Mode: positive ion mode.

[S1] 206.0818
60.0450 52 C2H6NO+ (C9H6O2 lost)
79.0548 7 C6H7+ (C5H5NO3 lost)
81.0340 9 C5H5O+ (C6H7NO2 lost)
81.0704 8 C6H9+ (C5H3NO3 lost)
84.0448 15 C4H6NO+ (C7H6O2 lost)
84.9599 6
85.0287 8 C4H5O2+ (C7H7NO lost)
86.0968 8
91.0546 12 C7H7+ (C4H5NO3 lost)
93.0703 8 C7H9+ (C4H3NO3 lost)
103.0545 28 C8H7+ (C3H5NO3 lost)
105.0700 14 C8H9+ (C3H3NO3 lost)
118.0650 8 C8H8N+ (C3H4O3 lost)
119.0855 6 C9H11+ (C2HNO3 lost)
120.0809 23 C8H10N+ (C3H2O3 lost)
126.0548 13 C6H8NO2+ (C5H4O lost)
131.0491 100 C9H7O+ (C2H5NO2 lost)
132.0526 9
138.0549 11 C7H8NO2+ (C4H4O lost)
144.0806 6 C10H10N+ (CH2O3 lost)
146.0598 22 C9H8NO+ (C2H4O2 lost)
188.0704 22 C11H10NO2+ (H2O lost)
Annotation?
Ion C11H12NO3+, likely [M+H]+ of C11H11NO3; structure open. It comes off at 146 s.
Candidates for C11H11NO3 [M+H]+, with the chance of each: 17% N-Cinnamoylglycine, O=C(O)CNC(=O)C=Cc1ccccc1; 83% something else

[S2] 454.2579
56.0501 5 C3H6N+
60.0814 14 C3H10N+
70.0657 37 C4H8N+
71.0735 3
72.0813 9 C4H10N+
81.0705 5 C6H9+
84.0446 5 C4H6NO+
84.0812 10 C5H10N+
86.0968 61 C5H12N+
87.1001 5
91.0545 3
104.1072 83 C5H14NO+
105.1104 5
110.0714 4
120.0808 7 C8H10N+
124.9998 27 C2H6O4P+
129.1021 5
184.0731 100 C5H15NO4P+
185.0768 10
398.3038 5
436.2493 4
454.2563 31 precursor
Identity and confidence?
Ion C20H41NO8P+, likely [M+H]+ of C20H40NO8P; structure open. Likely class: Glycerophospholipids. It comes off at 146 s.

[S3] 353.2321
55.0549 89 C4H7+
67.0548 32 C5H7+
71.0860 28 C5H11+
79.0547 33 C6H7+
81.0703 37 C6H9+
83.0495 62 C5H7O+
87.0444 30 C4H7O2+
91.0545 54 C7H7+
93.0702 47 C7H9+
95.0859 25 C7H11+
101.0600 100 C5H9O2+
105.0701 50 C8H9+
111.0442 82 C6H7O2+
119.0856 44 C9H11+
129.0546 47 C6H9O3+
131.0854 31 C10H11+
133.1010 25 C10H13+
157.1010 40 C12H13+ (C8H20O5 lost)
181.0859 29 C10H13O3+ (C10H20O2 lost)
189.1635 33 C14H21+ (C6H12O5 lost)
317.2099 51
335.2200 39
Annotation?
Ion formula C20H33O5+; adduct and structure open. It comes off at 149 s.

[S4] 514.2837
70.0657 17 C4H8N+
72.0813 25 C4H10N+
81.0703 20 C6H9+
86.0969 18 C5H12N+
93.0701 18 C7H9+
95.0858 25 C7H11+
105.0700 20 C8H9+
119.0857 16 C9H11+
126.0219 100 C2H8NO3S+
145.1010 19 C11H13+
147.1167 15 C11H15+
157.1010 22 C12H13+
159.1165 23 C12H15+
209.1322 15 C16H17+
317.2256 15 C24H29+ (C2H15NO7S lost)
335.2360 52 C24H31O+ (C2H13NO6S lost)
353.2464 27 C24H33O2+ (C2H11NO5S lost)
460.2502 28
462.2658 19
478.2612 47 C26H40NO5S+ (2 H2O lost)
480.2760 16
496.2711 23 C26H42NO6S+ (H2O lost)
Identity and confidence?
Ion C26H44NO7S+, likely [M+H]+ of C26H43NO7S; structure open. Likely class: Steroids and steroid derivatives. It comes off at 150 s.
Candidates for C26H43NO7S [M+H]+, with the chance of each: 7% 7-oxo-taurodeoxycholate, CC(CCC(=O)NCCS(=O)(=O)O)C1CCC2C3C(=O)CC4CC(O)CCC4(C)C3CC(O)C12C; 6% CC(CCC(=O)NCCS(=O)(=O)O)C1CCC2C3C(=O)C(O)C4CC(O)CCC4(C)C3CCC12C (in silico); 87% something else

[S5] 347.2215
67.0548 11 C5H7+
79.0547 12 C6H7+
81.0703 19 C6H9+
91.0545 12 C7H7+
93.0702 21 C7H9+
95.0858 18 C7H11+
97.0650 18 C6H9O+
105.0701 19 C8H9+
107.0856 18 C8H11+
119.0856 16 C9H11+
121.0648 38 C8H9O+
123.0806 12 C8H11O+
131.0855 14 C10H11+
133.1013 12 C10H13+
135.1165 9 C10H15+
136.0617 32
145.1012 14 C11H13+
147.1166 10 C11H15+
163.1117 13 C11H15O+ (C10H16O3 lost)
295.2042 10
313.2150 9
347.2208 100 precursor
Annotation?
Ion C21H31O4+, likely [M+H]+ of C21H30O4; structure open. Likely class: Steroids and steroid derivatives. It comes off at 151 s.
Candidates for C21H30O4 [M+H]+, with the chance of each: 30% CC12CCC(=O)CC1=CCC1C2C(O)CC2(C)C(C(=O)CO)CCC12; 13% CC(=O)C1CCC2C3CCC4=CC(=O)CC(OO)C4(C)C3CCC12C; 9% CC12CCC(=O)C=C1CCC1(C)C3CCC(C(=O)CO)C3CC(O)C21; 48% something else

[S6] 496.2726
81.0703 9 C6H9+
93.0702 9 C7H9+
95.0858 10 C7H11+
105.0701 10 C8H9+
107.0857 9 C8H11+
119.0856 8 C9H11+
126.0219 100 C2H8NO3S+
131.0855 7 C10H11+
133.1011 8 C10H13+
145.1010 9 C11H13+
147.1167 8 C11H15+
157.1010 9 C12H13+
159.1166 12 C12H15+
209.1322 7 C16H17+
335.2359 16 C24H31O+ (C2H11NO5S lost)
337.2515 8
353.2463 10
460.2495 11
462.2656 12
478.2594 15
480.2758 9
496.2702 9 precursor
What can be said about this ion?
Ion formula C26H42NO6S+; adduct and structure open. Likely class: Steroids and steroid derivatives. It comes off at 151 s.

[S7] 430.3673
67.0548 3 C5H7+
69.0704 4 C5H9+
70.0657 3 C4H8N+
76.0399 3 C2H6NO2+
81.0703 8 C6H9+
84.0811 3 C5H10N+
93.0701 3 C7H9+
95.0858 5 C7H11+
105.0701 4 C8H9+
107.0857 3 C8H11+
109.1014 4 C8H13+
110.0966 3 C7H12N+
119.0857 3 C9H11+
145.1010 4 C11H13+
147.1167 3 C11H15+
157.1008 4 C12H13+
159.1167 3 C12H15+
208.2061 4 C14H26N+
260.2002 7 C17H26NO+ (C11H22O lost)
412.2849 3
412.3562 4 C28H46NO+ (H2O lost)
430.3671 100 precursor
Annotation?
Best formula C28H47NO2 as [M+H]+; not identified further. It comes off at 152 s.

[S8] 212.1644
55.0549 29 C4H7+ (C8H15NO2 lost)
57.0705 15 C4H9+ (C8H13NO2 lost)
67.0548 27 C5H7+ (C7H15NO2 lost)
69.0704 50 C5H9+ (C7H13NO2 lost)
70.0656 13 C4H8N+ (C8H14O2 lost)
79.0547 14 C6H7+ (C6H15NO2 lost)
81.0703 36 C6H9+ (C6H13NO2 lost)
83.0860 49 C6H11+ (C6H11NO2 lost)
84.0813 10 C5H10N+ (C7H12O2 lost)
93.0702 30 C7H9+ (C5H13NO2 lost)
95.0858 20 C7H11+ (C5H11NO2 lost)
97.0651 18 C6H9O+ (C6H13NO lost)
107.0857 25 C8H11+ (C4H11NO2 lost)
109.1013 11 C8H13+ (C4H9NO2 lost)
111.0806 14 C7H11O+ (C5H11NO lost)
121.1012 16 C9H13+ (C3H9NO2 lost)
149.1324 42 C11H17+ (CH5NO2 lost)
166.1224 15
166.1589 54 C11H20N+ (CH2O2 lost)
167.1428 15 C11H19O+ (CH3NO lost)
184.1692 12
212.1642 100 precursor
Identity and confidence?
Level 3: related to the [M+H-H2O]+ ion of Dodecanedioic acid, O=C(O)CCCCCCCCCCC(=O)O, with +HN -O (-0.9840 Da). (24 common, 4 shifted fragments) Ion formula C12H22NO2+. Reads as O replaced by NH (such as acid to amide). Treat the relationship as a lead only. It comes off at 152 s.

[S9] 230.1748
55.0549 10 C4H7+ (C8H17NO3 lost)
57.0705 6 C4H9+ (C8H15NO3 lost)
67.0548 10 C5H7+ (C7H17NO3 lost)
69.0705 23 C5H9+ (C7H15NO3 lost)
79.0547 5 C6H7+ (C6H17NO3 lost)
81.0703 15 C6H9+ (C6H15NO3 lost)
83.0859 19 C6H11+ (C6H13NO3 lost)
93.0702 12 C7H9+ (C5H15NO3 lost)
95.0859 8 C7H11+ (C5H13NO3 lost)
97.0650 7 C6H9O+ (C6H15NO2 lost)
107.0857 11 C8H11+ (C4H13NO3 lost)
109.1013 7 C8H13+ (C4H11NO3 lost)
111.0805 5 C7H11O+ (C5H13NO2 lost)
121.1012 5 C9H13+ (C3H11NO3 lost)
135.1169 6 C10H15+ (C2H9NO3 lost)
149.1323 16 C11H17+ (CH7NO3 lost)
166.1589 18 C11H20N+ (CH2O2 + H2O lost)
167.1428 7 C11H19O+ (CH5NO2 lost)
184.1693 6 C11H22NO+ (CH2O2 lost)
194.1537 5 C12H20NO+ (2 H2O lost)
212.1642 100 C12H22NO2+ (H2O lost)
213.1673 13
Identity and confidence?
Ion C12H24NO3+, likely [M+H]+ of C12H23NO3; structure open. Likely class: Fatty Acyls. It comes off at 152 s.
Candidates for C12H23NO3 [M+H]+, with the chance of each: 21% 12-amino-12-oxododecanoic acid, NC(=O)CCCCCCCCCCC(=O)O (in silico); 79% something else

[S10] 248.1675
55.0550 12 C4H7+ (C8H19NO2S lost)
61.0113 22 C2H5S+ (C10H21NO2 lost)
67.0548 12 C5H7+ (C7H19NO2S lost)
69.0705 45 C5H9+ (C7H17NO2S lost)
79.0547 12 C6H7+ (C6H19NO2S lost)
81.0703 17 C6H9+ (C6H17NO2S lost)
83.0861 11 C6H11+ (C6H15NO2S lost)
85.0288 9 C4H5O2+ (C8H21NS lost)
91.0546 11 C7H7+ (C5H19NO2S lost)
93.0702 20 C7H9+ (C5H17NO2S lost)
95.0858 18 C7H11+ (C5H15NO2S lost)
97.0651 17 C6H9O+ (C6H17NOS lost)
105.0701 11 C8H9+ (C4H17NO2S lost)
107.0858 21 C8H11+ (C4H15NO2S lost)
109.1014 10 C8H13+ (C4H13NO2S lost)
124.0872 10
135.1168 36 C10H15+ (C2H11NO2S lost)
153.1272 36 C10H17O+ (C2H9NOS lost)
171.1381 11 C10H19O2+ (C2H7NS lost)
230.1380 11
231.1408 100 C12H23O2S+ (NH3 lost)
232.1444 13
Which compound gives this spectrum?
Ion formula C12H26NO2S+; adduct and structure open. It comes off at 152 s.

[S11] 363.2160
81.0704 13 C6H9+
91.0546 14 C7H7+
93.0703 14 C7H9+
95.0858 13 C7H11+
97.0651 21 C6H9O+
105.0701 20 C8H9+
107.0857 14 C8H11+
109.0650 13 C7H9O+
119.0857 13 C9H11+
121.0649 58 C8H9O+
123.0805 29 C8H11O+
131.0855 15 C10H11+
145.1010 14 C11H13+
151.0753 12 C9H11O2+
157.1011 12 C12H13+
159.1167 16 C12H15+
281.1893 20 C20H25O+ (CH6O4 lost)
299.1996 13 C20H27O2+ (CH2O2 + H2O lost)
309.1844 23 C21H25O2+ (3 H2O lost)
327.1949 17 C21H27O3+ (2 H2O lost)
345.2052 27 C21H29O4+ (H2O lost)
363.2159 100 precursor
Annotation?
Ion C21H31O5+, likely [M+H]+ of C21H30O5; structure open. Likely class: Steroids and steroid derivatives. It comes off at 153 s.
Candidates for C21H30O5 [M+H]+, with the chance of each: 13% Hydrocortisone, CC12CCC(=O)C=C1CCC1C2C(O)CC2(C)C1CCC2(O)C(=O)CO; 7% 6-Hydroxycorticosterone, CC12CCC(=O)C=C1C(O)CC1C2C(O)CC2(C)C(C(=O)CO)CCC12; 6% CC12CCC(=O)C=C1CCC1C2C(O)CC2(C=O)C(C(O)CO)CCC12; 5% CC12CCC(=O)C=C1CCC1C2C(O)CC2(C)C(C(=O)C(O)O)CCC12; 69% something else

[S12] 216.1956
55.0549 68 C4H7+ (C8H19NO2 lost)
57.0705 30 C4H9+ (C8H17NO2 lost)
67.0548 21 C5H7+ (C7H19NO2 lost)
69.0704 66 C5H9+ (C7H17NO2 lost)
71.0861 14 C5H11+ (C7H15NO2 lost)
79.0547 16 C6H7+ (C6H19NO2 lost)
81.0703 50 C6H9+ (C6H17NO2 lost)
83.0859 85 C6H11+ (C6H15NO2 lost)
93.0702 28 C7H9+ (C5H17NO2 lost)
95.0858 40 C7H11+ (C5H15NO2 lost)
97.0651 26 C6H9O+ (C6H17NO lost)
97.1015 56 C7H13+ (C5H13NO2 lost)
107.0857 40 C8H11+ (C4H15NO2 lost)
109.1013 17 C8H13+ (C4H13NO2 lost)
111.0806 22 C7H11O+ (C5H15NO lost)
121.1012 29 C9H13+ (C3H13NO2 lost)
125.0961 16
163.1479 100 C12H19+ (2 H2O + NH3 lost)
164.1515 14
181.1584 65 C12H21O+ (H2O + NH3 lost)
198.1850 32 C12H24NO+ (H2O lost)
216.1955 22 precursor
What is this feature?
Ion formula C12H26NO2+; adduct and structure open. Likely class: Fatty Acyls. It comes off at 153 s.

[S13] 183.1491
55.0549 16 C4H7+ (C6H12N2O lost)
57.0706 38 C4H9+ (C6H10N2O lost)
60.0814 12 C3H10N+ (C7H9NO lost)
67.0548 12 C5H7+ (C5H12N2O lost)
70.0657 12 C4H8N+ (C6H11NO lost)
72.0813 100 C4H10N+ (C6H9NO lost)
81.0703 23 C6H9+ (C4H10N2O lost)
83.0496 14 C5H7O+ (C5H12N2 lost)
86.0968 67 C5H12N+ (C5H7NO lost)
91.0546 20 C7H7+ (C3H12N2O lost)
93.0701 12 C7H9+ (C3H10N2O lost)
95.0494 12 C6H7O+ (C4H12N2 lost)
95.0858 14 C7H11+ (C3H8N2O lost)
98.9845 13
100.0760 72 C5H10NO+ (C5H9N lost)
113.9638 31
119.0492 20
123.0441 26
124.9997 49
136.0756 60
154.0863 18
165.0544 22
What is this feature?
Ion formula C10H19N2O+; adduct and structure open. It comes off at 154 s.

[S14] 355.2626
55.0549 12 C4H7+
67.0548 16 C5H7+
79.0547 13 C6H7+
81.0703 31 C6H9+
91.0545 15 C7H7+
93.0702 23 C7H9+
95.0858 24 C7H11+
105.0701 28 C8H9+
107.0857 23 C8H11+
109.1013 14 C8H13+
119.0856 21 C9H11+
121.1013 12 C9H13+
131.0856 16 C10H11+
133.1012 18 C10H13+
135.1167 11 C10H15+
145.1011 20 C11H13+
147.1167 13 C11H15+
157.1010 13 C12H13+ (C12H22O2 lost)
159.1166 21 C12H15+ (C12H20O2 lost)
161.1322 11 C12H17+ (C12H18O2 lost)
213.1636 11 C16H21+ (C8H14O2 lost)
355.2627 100 precursor
Best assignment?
Ion formula C24H35O2+; adduct and structure open. Likely class: Steroids and steroid derivatives. It comes off at 154 s.

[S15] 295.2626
55.0550 57 C4H7+
57.0706 24 C4H9+
67.0548 66 C5H7+
69.0704 71 C5H9+
79.0547 38 C6H7+
81.0704 100 C6H9+
83.0860 50 C6H11+
91.0546 31 C7H7+
93.0702 45 C7H9+
95.0859 82 C7H11+
97.1015 35 C7H13+ (C12H22O2 lost)
105.0702 27 C8H9+ (C11H26O2 lost)
107.0857 32 C8H11+ (C11H24O2 lost)
109.1014 43 C8H13+ (C11H22O2 lost)
119.0858 23 C9H11+ (C10H24O2 lost)
121.1013 30 C9H13+ (C10H22O2 lost)
123.1169 21 C9H15+ (C10H20O2 lost)
133.1012 24 C10H13+ (C9H22O2 lost)
135.1168 23 C10H15+ (C9H20O2 lost)
241.1272 17
245.2259 35 C18H29+ (CH6O2 lost)
263.2362 36 C18H31O+ (CH4O lost)
Annotation?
Ion formula C19H35O2+; adduct and structure open. Likely class: Fatty Acyls. It comes off at 155 s.

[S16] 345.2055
67.0548 6 C5H7+
72.0813 9
81.0703 11 C6H9+
91.0545 7 C7H7+
93.0702 11 C7H9+
95.0859 11 C7H11+
97.0651 9 C6H9O+
105.0701 10 C8H9+
107.0856 10 C8H11+
118.0864 7
119.0855 9 C9H11+
121.0648 33 C8H9O+
121.1012 6 C9H13+
131.0856 9 C10H11+
135.0804 7 C9H11O+
145.1011 10 C11H13+
147.0803 10 C10H11O+ (C11H18O3 lost)
163.1115 7 C11H15O+ (C10H14O3 lost)
173.0959 9 C12H13O+ (C9H16O3 lost)
242.1660 7 C17H22O+•
301.1791 9 C19H25O3+ (C2H4O lost)
345.2050 100 precursor
Which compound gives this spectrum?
Ion formula C21H29O4+; adduct and structure open. Likely class: Steroids and steroid derivatives. Possibly an in-source product of S11. It comes off at 155 s.

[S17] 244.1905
55.0550 13 C4H7+ (C9H19NO3 lost)
57.0706 6 C4H9+ (C9H17NO3 lost)
67.0548 7 C5H7+ (C8H19NO3 lost)
69.0705 12 C5H9+ (C8H17NO3 lost)
79.0547 6 C6H7+ (C7H19NO3 lost)
81.0704 17 C6H9+ (C7H17NO3 lost)
83.0860 16 C6H11+ (C7H15NO3 lost)
93.0702 8 C7H9+ (C6H17NO3 lost)
95.0859 14 C7H11+ (C6H15NO3 lost)
97.0651 4 C6H9O+ (C7H17NO2 lost)
97.1015 9 C7H13+ (C6H13NO3 lost)
107.0858 10 C8H11+ (C5H15NO3 lost)
109.1014 9 C8H13+ (C5H13NO3 lost)
111.0807 4 C7H11O+ (C6H15NO2 lost)
121.1012 8 C9H13+ (C4H13NO3 lost)
163.1479 12 C12H19+ (CH7NO3 lost)
180.1745 20 C12H22N+ (CH2O2 + H2O lost)
181.1584 4 C12H21O+ (CH5NO2 lost)
197.1173 4
208.1693 6 C13H22NO+ (2 H2O lost)
226.1798 100 C13H24NO2+ (H2O lost)
227.1832 14
Best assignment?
Ion C13H26NO3+, likely [M+H]+ of C13H25NO3; structure open. Likely class: Fatty Acyls. It comes off at 155 s.
Candidates for C13H25NO3 [M+H]+, with the chance of each: 21% 13-amino-13-oxotridecanoic acid, NC(=O)CCCCCCCCCCCC(=O)O (in silico); 79% something else

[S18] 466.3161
76.0398 35 C2H6NO2+
81.0703 23 C6H9+
93.0702 19 C7H9+
95.0859 23 C7H11+
105.0701 22 C8H9+
107.0857 21 C8H11+
119.0857 21 C9H11+
126.0219 17
133.1010 15 C10H13+
145.1011 17 C11H13+
157.1009 19 C12H13+
159.1166 22 C12H15+
199.1479 17 C15H19+
209.1323 28 C16H17+
213.1636 16 C16H21+
227.1429 17 C16H19O+
319.2415 20 C24H31+ (C2H13NO6 lost)
337.2518 49 C24H33O+ (C2H11NO5 lost)
338.2548 17
412.2838 100 C26H38NO3+ (3 H2O lost)
413.2871 27
430.2941 34 C26H40NO4+ (2 H2O lost)
What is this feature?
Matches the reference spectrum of glycocholic acid. Formula C26H43NO6, ion [M+H]+, structure OC1CC2C(C(O)CC3CC(O)CCC32C)C2CCC(C(C)CCC(O)=NCC(=O)O)C12C. Regioisomers cannot be ruled out by MS2. (Lipids and lipid-like molecules / Steroids and steroid derivatives). It comes off at 156 s.

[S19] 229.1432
55.0549 14 C4H7+ (C8H14O4 lost)
57.0705 8 C4H9+ (C8H12O4 lost)
67.0548 13 C5H7+ (C7H14O4 lost)
69.0704 22 C5H9+ (C7H12O4 lost)
81.0703 14 C6H9+ (C6H12O4 lost)
83.0860 12 C6H11+ (C6H10O4 lost)
93.0702 9 C7H9+ (C5H12O4 lost)
95.0495 7 C6H7O+ (C6H14O3 lost)
95.0859 16 C7H11+ (C5H10O4 lost)
97.1014 8 C7H13+ (C5H8O4 lost)
109.1014 100 C8H13+ (C4H8O4 lost)
110.1047 8
123.1169 11 C9H15+ (C3H6O4 lost)
127.1117 38 C8H15O+ (C4H6O3 lost)
133.1012 6 C10H13+ (C2H8O4 lost)
137.0960 8 C9H13O+ (C3H8O3 lost)
161.0957 6 C11H13O+ (CH8O3 lost)
177.1635 7
179.1064 16 C11H15O2+ (CH6O2 lost)
181.1777 8
197.1170 16 C11H17O3+ (CH4O lost)
227.1827 19
Which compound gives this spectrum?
Ion C12H21O4+, likely [M+H]+ of C12H20O4; structure open. Likely class: Keto acids and derivatives. It comes off at 156 s.

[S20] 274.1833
55.0550 30 C4H7+
67.0548 43 C5H7+
69.0704 43 C5H9+
79.0548 24 C6H7+ (C8H21NO2S lost)
81.0703 100 C6H9+ (C8H19NO2S lost)
91.0546 28 C7H7+ (C7H21NO2S lost)
93.0702 36 C7H9+ (C7H19NO2S lost)
95.0858 87 C7H11+ (C7H17NO2S lost)
105.0701 44 C8H9+ (C6H19NO2S lost)
117.0699 23 C9H9+ (C5H19NO2S lost)
119.0856 40 C9H11+ (C5H17NO2S lost)
131.0855 29 C10H11+ (C4H17NO2S lost)
133.1011 30 C10H13+ (C4H15NO2S lost)
135.1167 25 C10H15+ (C4H13NO2S lost)
137.1324 79 C10H17+ (C4H11NO2S lost)
145.1011 24 C11H13+ (C3H15NO2S lost)
161.1323 50 C12H17+ (C2H11NO2S lost)
169.1038 23
179.1427 45 C12H19O+ (C2H9NOS lost)
229.1250 27 C12H21O2S+ (C2H7N lost)
257.1570 64 C14H25O2S+ (NH3 lost)
274.1845 23 precursor
Which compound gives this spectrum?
Ion formula C14H28NO2S+; adduct and structure open. It comes off at 156 s.

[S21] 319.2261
55.0550 33 C4H7+
67.0548 52 C5H7+
79.0547 40 C6H7+
81.0703 62 C6H9+
87.0444 34 C4H7O2+
91.0545 52 C7H7+
93.0702 53 C7H9+
95.0858 48 C7H11+
105.0701 54 C8H9+
107.0857 31 C8H11+
109.1012 40 C8H13+
117.0699 36 C9H9+
119.0856 44 C9H11+
129.0698 36 C10H9+ (C10H22O3 lost)
131.0854 54 C10H11+ (C10H20O3 lost)
145.1009 36 C11H13+ (C9H18O3 lost)
157.1010 34 C12H13+ (C8H18O3 lost)
171.1167 36 C13H15+ (C7H16O3 lost)
209.1321 42
275.2003 35 C18H27O2+ (C2H4O lost)
283.2048 35 C20H27O+ (2 H2O lost)
301.2153 100 C20H29O2+ (H2O lost)
Annotation?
Ion formula C20H31O3+; adduct and structure open. It comes off at 157 s.

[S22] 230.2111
55.0549 57 C4H7+ (C9H21NO2 lost)
57.0706 34 C4H9+ (C9H19NO2 lost)
67.0548 28 C5H7+ (C8H21NO2 lost)
69.0704 100 C5H9+ (C8H19NO2 lost)
71.0860 20 C5H11+ (C8H17NO2 lost)
81.0703 45 C6H9+ (C7H19NO2 lost)
83.0859 55 C6H11+ (C7H17NO2 lost)
93.0701 27 C7H9+ (C6H19NO2 lost)
95.0858 57 C7H11+ (C6H17NO2 lost)
97.0651 24 C6H9O+ (C7H19NO lost)
97.1014 48 C7H13+ (C6H15NO2 lost)
107.0856 24 C8H11+ (C5H17NO2 lost)
109.1013 60 C8H13+ (C5H15NO2 lost)
111.0806 21 C7H11O+ (C6H17NO lost)
121.1012 42 C9H13+ (C4H15NO2 lost)
125.0961 18 C8H13O+ (C5H15NO lost)
127.1117 17 C8H15O+ (C5H13NO lost)
135.1167 27 C10H15+ (C3H13NO2 lost)
177.1635 77 C13H21+ (2 H2O + NH3 lost)
195.1741 58 C13H23O+ (H2O + NH3 lost)
212.2006 39 C13H26NO+ (H2O lost)
230.2114 26 precursor
Best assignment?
Ion formula C13H28NO2+; adduct and structure open. Likely class: Fatty Acyls. It comes off at 158 s.

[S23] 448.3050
67.0548 44 C5H7+
69.0705 34 C5H9+
76.0398 38 C2H6NO2+
79.0547 36 C6H7+
81.0703 78 C6H9+
93.0702 51 C7H9+
95.0859 73 C7H11+
105.0700 69 C8H9+
107.0857 65 C8H11+
109.1014 42 C8H13+
119.0855 54 C9H11+
121.1012 39 C9H13+
131.0856 32 C10H11+
133.1011 36 C10H13+
145.1010 53 C11H13+
147.1167 37 C11H15+
157.1008 36 C12H13+
159.1167 54 C12H15+
199.1482 32 C15H19+
337.2519 52 C24H33O+ (C2H9NO4 lost)
412.2838 100 C26H38NO3+ (2 H2O lost)
446.3992 84
Identity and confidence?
Ion formula C26H42NO5+; adduct and structure open. Likely class: Steroids and steroid derivatives. It comes off at 158 s.

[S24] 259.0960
55.0549 4 C4H7+
69.0704 5 C5H9+ (C10H6O4 lost)
81.0703 6 C6H9+ (C9H6O4 lost)
91.0545 7 C7H7+ (C8H8O4 lost)
93.0702 12 C7H9+ (C8H6O4 lost)
95.0859 4
103.0543 5 C8H7+ (C7H8O4 lost)
104.1072 14
105.0701 3
107.0492 4
119.0492 10 C8H7O+ (C7H8O3 lost)
121.0648 95 C8H9O+ (C7H6O3 lost)
122.0680 9
131.0854 4
137.0596 19 C8H9O2+ (C7H6O2 lost)
145.1009 4 C11H13+ (C4H2O4 lost)
149.0595 100 C9H9O2+ (C6H6O2 lost)
150.0628 9
165.0544 22 C9H9O3+ (C6H6O lost)
213.0906 7 C14H13O2+ (CH2O2 lost)
241.0853 5 C15H13O3+ (H2O lost)
259.0957 20 precursor
Which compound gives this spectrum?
Ion formula C15H15O4+; adduct and structure open. Likely class: Stilbenes. It comes off at 159 s.

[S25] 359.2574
67.0547 21 C5H7+
69.0704 18 C5H9+
79.0546 19 C6H7+
81.0703 40 C6H9+
91.0545 21 C7H7+
93.0702 29 C7H9+
95.0859 26 C7H11+
105.0700 30 C8H9+
107.0857 24 C8H11+
109.1012 15 C8H13+
119.0855 27 C9H11+
121.1008 16 C9H13+
131.0854 18 C10H11+
133.1010 18 C10H13+
145.1010 20 C11H13+
147.1169 16 C11H15+
159.1169 22 C12H15+
171.1167 26 C13H15+ (C10H20O3 lost)
341.2465 100 C23H33O2+ (H2O lost)
342.2495 25
357.2690 80
359.2558 23 precursor
Identity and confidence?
Ion formula C23H35O3+; adduct and structure open. It comes off at 159 s.

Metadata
Species: Mus musculus
MS platform: Q Exactive Plus
Strain: C3H/HeJ
Treatment: infected, carnitine
Health: acute Chagas disease
Method: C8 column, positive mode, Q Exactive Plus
Material: liver
Time: 17 days after infection
Title: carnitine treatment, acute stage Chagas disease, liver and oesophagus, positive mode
